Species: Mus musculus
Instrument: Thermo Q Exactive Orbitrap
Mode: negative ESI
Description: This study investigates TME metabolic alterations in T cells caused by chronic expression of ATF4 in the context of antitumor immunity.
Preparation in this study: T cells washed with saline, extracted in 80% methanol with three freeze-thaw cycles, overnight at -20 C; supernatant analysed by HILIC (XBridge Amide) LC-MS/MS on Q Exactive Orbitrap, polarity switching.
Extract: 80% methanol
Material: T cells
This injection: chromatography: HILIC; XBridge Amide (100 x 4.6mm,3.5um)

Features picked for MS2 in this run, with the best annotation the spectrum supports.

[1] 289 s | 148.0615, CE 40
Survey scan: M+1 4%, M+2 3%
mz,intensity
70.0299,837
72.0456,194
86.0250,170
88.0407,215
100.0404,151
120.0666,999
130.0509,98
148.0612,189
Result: The ion is C5H10NO4-. (p = 1.00).
Assigned peaks: 70.0299 C3H4NO- | 72.0456 C3H6NO- | 86.0250 C3H4NO2- | 88.0407 C3H6NO2- | 100.0404 C4H6NO2- | 120.0666 C4H10NO3- | 130.0509 C5H8NO3- | 148.0612 precursor

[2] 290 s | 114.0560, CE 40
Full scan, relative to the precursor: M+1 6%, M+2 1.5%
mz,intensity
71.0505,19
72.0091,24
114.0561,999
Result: The ion is C5H8NO2-. (p = 0.98).
Assigned peaks: 71.0505 C4H7O- | 72.0091 C2H2NO2- | 114.0561 precursor

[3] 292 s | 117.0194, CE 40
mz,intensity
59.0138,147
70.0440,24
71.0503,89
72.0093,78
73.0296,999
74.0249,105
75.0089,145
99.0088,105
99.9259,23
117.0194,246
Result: The ion is C4H5O4-. (p = 1.00).
Assigned peaks: 59.0138 C2H3O2- | 73.0296 C3H5O2- | 75.0089 C2H3O3- | 99.0088 C4H3O3- | 117.0194 precursor
